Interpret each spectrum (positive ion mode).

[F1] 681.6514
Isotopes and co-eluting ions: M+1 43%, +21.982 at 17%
- 52.0173 = 8 C3H2N+
- 87.1071 = 8
- 89.9217 = 8
- 100.1119 = 62 C6H14N+
- 117.1381 = 10 C6H17N2+
- 138.0683 = 8
- 143.9205 = 9
- 275.9924 = 10
- 364.3562 = 38 C24H46NO+
- 381.3824 = 100 C24H49N2O+
- 443.8053 = 10
- 645.6265 = 52 C42H81N2O2+
Assignment: Ion C42H85N2O4+, likely [M+H]+ of C42H84N2O4; structure open. Likely class: Fatty Acyls. Confidence 0.97. It comes off at 6.7 min.
Ranked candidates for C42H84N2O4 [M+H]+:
CCCCCCC(O)CCCCCCCCCCC(=O)NCCCCCCNC(=O)CCCCCCCCCCC(O)CCCCCC (0.57)
not listed (0.43)

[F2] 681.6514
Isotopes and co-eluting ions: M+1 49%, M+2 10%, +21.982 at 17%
- 55.8940 = 10
- 100.1123 = 52 C6H14N+
- 117.1384 = 12 C6H17N2+
- 221.1892 = 13 C15H25O+
- 240.8655 = 13
- 274.2797 = 14
- 288.8674 = 12
- 364.3575 = 28 C24H46NO+
- 381.3828 = 100 C24H49N2O+
- 525.8770 = 11
- 645.6270 = 42 C42H81N2O2+
Assignment: Ion C42H85N2O4+, likely [M+H]+ of C42H84N2O4; structure open. Likely class: Fatty Acyls. Confidence 0.96. It comes off at 7.0 min.
Ranked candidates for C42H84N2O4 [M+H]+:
CCCCCCC(O)CCCCCCCCCCC(=O)NCCCCCCNC(=O)CCCCCCCCCCC(O)CCCCCC (0.57)
not listed (0.43)

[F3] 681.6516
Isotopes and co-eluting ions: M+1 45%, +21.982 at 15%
- 65.9862 = 11
- 100.1121 = 50 C6H14N+
- 134.8539 = 10
- 174.9943 = 11
- 321.7724 = 10
- 360.8172 = 10
- 364.3576 = 27 C24H46NO+
- 381.3835 = 100 C24H49N2O+
- 645.6284 = 68 C42H81N2O2+
Assignment: Ion C42H85N2O4+, likely [M+H]+ of C42H84N2O4; structure open. Likely class: Fatty Acyls. Confidence 0.97. It comes off at 7.1 min.
Ranked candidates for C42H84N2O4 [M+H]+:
CCCCCCC(O)CCCCCCCCCCC(=O)NCCCCCCNC(=O)CCCCCCCCCCC(O)CCCCCC (0.57)
not listed (0.43)

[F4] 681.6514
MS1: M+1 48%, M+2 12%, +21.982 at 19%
- 55.0781 = 6
- 59.0518 = 6
- 85.0091 = 7
- 88.8630 = 8
- 100.1118 = 37 C6H14N+
- 102.9340 = 7
- 103.0993 = 6
- 260.9958 = 7
- 364.3576 = 25 C24H46NO+
- 381.3831 = 100 C24H49N2O+
- 645.6277 = 87 C42H81N2O2+
Assignment: Ion C42H85N2O4+, likely [M+H]+ of C42H84N2O4; structure open. Likely class: Fatty Acyls. Confidence 0.97. It comes off at 7.4 min.
Ranked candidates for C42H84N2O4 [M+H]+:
CCCCCCC(O)CCCCCCCCCCC(=O)NCCCCCCNC(=O)CCCCCCCCCCC(O)CCCCCC (0.57)
not listed (0.43)

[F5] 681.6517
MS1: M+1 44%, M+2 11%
- 55.9802 = 6
- 88.8822 = 7
- 100.1121 = 46 C6H14N+
- 117.1381 = 10 C6H17N2+
- 120.8398 = 7
- 143.9068 = 7
- 144.1202 = 9
- 256.8714 = 7
- 315.9262 = 7
- 364.3576 = 29 C24H46NO+
- 381.3834 = 100 C24H49N2O+
- 598.4748 = 8
- 645.6289 = 85 C42H81N2O2+
Assignment: Ion C42H85N2O4+, likely [M+H]+ of C42H84N2O4; structure open. Likely class: Fatty Acyls. Confidence 0.97. It comes off at 8.3 min.
Ranked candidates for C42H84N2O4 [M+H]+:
CCCCCCC(O)CCCCCCCCCCC(=O)NCCCCCCNC(=O)CCCCCCCCCCC(O)CCCCCC (0.57)
not listed (0.43)

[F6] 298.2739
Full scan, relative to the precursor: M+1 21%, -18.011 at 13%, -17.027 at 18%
- 72.0841 = 41
- 81.0701 = 51 C6H9+
- 83.0856 = 75 C6H11+
- 85.1012 = 71 C6H13+
- 95.0851 = 100 C7H11+
- 97.1014 = 49 C7H13+
- 111.1164 = 48 C8H15+
- 113.0960 = 77 C7H13O+
- 217.9790 = 45
Assignment: Ion formula C18H36NO2+; adduct and structure open. Confidence 1.00. It comes off at 11.3 min.

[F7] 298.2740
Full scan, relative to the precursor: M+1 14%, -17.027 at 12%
- 69.0696 = 60 C5H9+
- 85.1012 = 67 C6H13+
- 88.9310 = 48
- 95.0855 = 73 C7H11+
- 97.1012 = 98 C7H13+
- 111.1172 = 59 C8H15+
- 113.0956 = 100 C7H13O+
- 143.9812 = 45
- 174.2238 = 49
Assignment: Ion formula C18H36NO2+; adduct and structure open. Confidence 1.00. It comes off at 11.6 min.

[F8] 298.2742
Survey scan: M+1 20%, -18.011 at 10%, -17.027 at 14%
- 58.9857 = 33
- 67.0470 = 35
- 69.0699 = 94 C5H9+
- 76.9966 = 44
- 81.0698 = 67 C6H9+
- 83.0856 = 92 C6H11+
- 85.1010 = 46 C6H13+
- 95.0854 = 100 C7H11+
- 97.1010 = 68 C7H13+
- 113.0959 = 100 C7H13O+
- 143.1738 = 43
- 169.0658 = 41
- 191.1183 = 41
- 192.0661 = 45
- 263.2355 = 53
Assignment: Ion formula C18H36NO2+; adduct and structure open. Confidence 1.00. It comes off at 11.8 min.

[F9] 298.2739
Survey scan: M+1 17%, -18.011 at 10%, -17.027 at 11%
- 69.0699 = 45 C5H9+
- 81.0697 = 61 C6H9+
- 83.0852 = 88 C6H11+
- 84.0509 = 33
- 85.0643 = 39 C5H9O+
- 85.1013 = 52 C6H13+
- 85.9295 = 40
- 91.0278 = 34
- 97.1010 = 67 C7H13+
- 109.1012 = 45 C8H13+
- 113.0960 = 100 C7H13O+
- 115.1097 = 35
- 144.1109 = 38
- 156.8293 = 34
- 163.1467 = 40
- 243.1750 = 40
- 263.2388 = 48
- 280.2370 = 44
Assignment: Ion formula C18H36NO2+; adduct and structure open. Confidence 0.95. It comes off at 12.0 min.
Ranked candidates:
17-oxooctadecanamide, CC(=O)CCCCCCCCCCCCCCCC(N)=O as [M+H]+ (0.06)
1-oxacyclononadec-10-en-2-one, O=C1CCCCCCCC=CCCCCCCCCO1 as [M+NH4]+ (0.05)
N-hydroxyoctadec-9-enamide, CCCCCCCCC=CCCCCCCCC(=O)NO as [M+H]+ (0.03)
not listed (0.86)

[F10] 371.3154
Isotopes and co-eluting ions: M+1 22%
- 57.0700 = 30 C4H9+ (*CCCC)
- 71.0855 = 40 C5H11+
- 101.0597 = 65 C5H9O2+
- 111.0439 = 60 C6H7O2+
- 116.9678 = 12
- 129.0544 = 100 C6H9O3+
- 133.0865 = 10
- 147.0653 = 45 C6H11O4+
- 272.8707 = 9
- 288.7183 = 10
Assignment: [M+H]+ of Di(2-ethylhexyl) adipate (C22H42O4); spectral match. CCCCC(CC)COC(=O)CCCCC(=O)OCC(CC)CCCC. Compound class: Lipids and lipid-like molecules / Fatty Acyls. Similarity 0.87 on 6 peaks. It comes off at 12.0 min.

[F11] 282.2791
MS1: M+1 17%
- 55.0545 = 38 C4H7+
- 57.0701 = 55 C4H9+
- 69.0700 = 87 C5H9+
- 83.0854 = 82 C6H11+
- 85.9633 = 39
- 97.1013 = 89 C7H13+
- 121.1012 = 42 C9H13+
- 121.1544 = 41
- 149.1328 = 57 C11H17+
- 282.2784 = 100 C18H36NO+ precursor
Assignment: Ion formula C18H36NO+; adduct and structure open. Likely class: Fatty Acyls. Confidence 1.00. It comes off at 12.0 min.

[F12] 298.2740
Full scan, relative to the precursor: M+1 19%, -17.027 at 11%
- 55.0545 = 42 C4H7+
- 61.0721 = 41
- 69.0700 = 55 C5H9+
- 81.0699 = 69 C6H9+
- 83.0854 = 70 C6H11+
- 85.1012 = 100 C6H13+
- 95.0854 = 86 C7H11+
- 113.0958 = 81 C7H13O+
- 121.0442 = 42
- 263.2359 = 65 C18H31O+
Assignment: Ion formula C18H36NO2+; adduct and structure open. Confidence 1.00. It comes off at 12.1 min.

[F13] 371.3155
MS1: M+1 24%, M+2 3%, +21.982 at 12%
- 55.0543 = 5 C4H7+
- 57.0700 = 23 C4H9+ (*CCCC)
- 71.0052 = 4
- 71.0855 = 27 C5H11+
- 82.9223 = 5
- 101.0596 = 50 C5H9O2+
- 111.0440 = 76 C6H7O2+
- 129.0546 = 100 C6H9O3+
- 147.0649 = 48 C6H11O4+
- 195.0361 = 7
- 287.1133 = 5
- 306.6906 = 5
Assignment: C22H42O4, seen as [M+H]+. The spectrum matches Di(2-ethylhexyl) adipate, O(CC(CC)CCCC)C(=O)CCCCC(=O)OCC(CC)CCCC (MSI level 2). Regioisomers cannot be ruled out by MS2. Belongs to Lipids and lipid-like molecules > Fatty Acyls. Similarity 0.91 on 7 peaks. It comes off at 12.1 min.

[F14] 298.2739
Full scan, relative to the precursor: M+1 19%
- 55.0545 = 39 C4H7+
- 57.0699 = 35 C4H9+
- 69.0699 = 67 C5H9+
- 81.0699 = 71 C6H9+
- 83.0854 = 100 C6H11+
- 85.1012 = 90 C6H13+
- 97.1014 = 52 C7H13+
- 111.1166 = 39 C8H15+
- 113.0959 = 69 C7H13O+
Assignment: Ion formula C18H36NO2+; adduct and structure open. Confidence 1.00. It comes off at 12.2 min.

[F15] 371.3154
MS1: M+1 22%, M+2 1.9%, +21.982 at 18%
- 55.0544 = 7 C4H7+
- 57.0701 = 25 C4H9+ (*CCCC)
- 65.0312 = 5
- 71.0854 = 32 C5H11+
- 83.0492 = 6 C5H7O+
- 101.0598 = 58 C5H9O2+
- 111.0439 = 68 C6H7O2+
- 111.1096 = 4
- 116.9675 = 6
- 129.0545 = 100 C6H9O3+
- 147.0650 = 68 C6H11O4+
- 195.0359 = 9
- 280.7133 = 5
- 314.0100 = 6
Assignment: Neutral formula C22H42O4 ([M+H]+); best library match Di(2-ethylhexyl) adipate, SMILES C(OC(=O)CCCCC(=O)OCC(CC)CCCC)C(CC)CCCC. Regioisomers cannot be ruled out by MS2. Compound class: Lipids and lipid-like molecules > Fatty Acyls. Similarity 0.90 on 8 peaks. It comes off at 12.2 min.

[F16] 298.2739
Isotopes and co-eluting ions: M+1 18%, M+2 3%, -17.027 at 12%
- 55.0545 = 32 C4H7+
- 81.0698 = 60 C6H9+
- 83.0856 = 59 C6H11+
- 85.1010 = 94 C6H13+
- 95.0854 = 92 C7H11+
- 97.1011 = 52 C7H13+
- 109.1008 = 58 C8H13+
- 113.0958 = 100 C7H13O+
- 143.9887 = 46
- 161.1323 = 42 C12H17+
- 206.0446 = 47
- 262.9616 = 50
- 270.0964 = 48
Assignment: Ion formula C18H36NO2+; adduct and structure open. Likely class: Fatty Acyls. Confidence 1.00. It comes off at 12.3 min.

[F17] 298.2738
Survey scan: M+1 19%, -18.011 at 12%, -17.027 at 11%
- 57.0699 = 28 C4H9+
- 69.0697 = 50 C5H9+
- 81.0697 = 59 C6H9+
- 83.0855 = 61 C6H11+
- 95.0856 = 46 C7H11+
- 97.1010 = 77 C7H13+
- 105.0325 = 41
- 109.1006 = 43 C8H13+
- 113.0959 = 100 C7H13O+
- 113.8484 = 33
- 147.8609 = 39
- 149.0957 = 42 C10H13O+
- 263.2355 = 66
- 298.2749 = 39 C18H36NO2+ precursor
Assignment: Ion formula C18H36NO2+; adduct and structure open. Likely class: Fatty Acyls. Confidence 0.99. It comes off at 12.4 min.

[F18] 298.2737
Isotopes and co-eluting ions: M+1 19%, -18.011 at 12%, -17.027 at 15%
- 69.0699 = 43 C5H9+
- 81.0699 = 34 C6H9+
- 83.0854 = 49 C6H11+
- 85.1013 = 54 C6H13+
- 86.9599 = 29
- 95.0854 = 54 C7H11+
- 97.1010 = 36 C7H13+
- 109.1003 = 33 C8H13+
- 113.0960 = 100 C7H13O+
- 175.1788 = 41
- 209.0342 = 35
Assignment: Ion formula C18H36NO2+; adduct and structure open. Confidence 1.00. It comes off at 12.6 min.

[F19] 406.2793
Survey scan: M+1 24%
- 92.9097 = 18
- 129.0181 = 100 C5H5O4+
- 159.8817 = 21
- 163.1487 = 18 C12H19+
- 185.0808 = 77 C9H13O4+
- 259.1535 = 23 C13H23O5+
- 397.8835 = 19
Assignment: Ion C20H40NO7+, likely [M+NH4]+ of C20H36O7; structure open. Likely class: Carboxylic acids and derivatives. Confidence 0.96. It comes off at 12.7 min.
Ranked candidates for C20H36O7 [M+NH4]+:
CCCCCCOC(=O)C(O)(CC(=O)OCCCC)CC(=O)OCCCC (0.28)
CCCCCCOC(=O)CC(O)(CC(=O)OCCCC)C(=O)OCCCC (in silico) (0.15)
tributyl 2-ethoxypropane-1,2,3-tricarboxylate, CCCCOC(=O)CC(CC(=O)OCCCC)(OCC)C(=O)OCCCC (0.04)
not listed (0.53)

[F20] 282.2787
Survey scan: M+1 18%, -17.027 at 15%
- 57.0699 = 49 C4H9+
- 81.0699 = 39 C6H9+
- 83.0853 = 79 C6H11+
- 95.0853 = 68 C7H11+
- 97.0648 = 49 C6H9O+
- 97.1010 = 72 C7H13+
- 106.0284 = 38
- 265.2525 = 48 C18H33O+
- 282.2779 = 100 C18H36NO+ precursor
Assignment: Ion formula C18H36NO+; adduct and structure open. Likely class: Fatty Acyls. Confidence 0.99. It comes off at 12.7 min.

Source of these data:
Source: Homo sapiens
Instrument: Thermo Q Exactive Orbitrap
Sample metadata: genotype: wild type; strain: A549; treatment: 13C3 serine tracer; method: reversed phase C30, positive mode; time: 24 hours; material: lung cancer cells
Project: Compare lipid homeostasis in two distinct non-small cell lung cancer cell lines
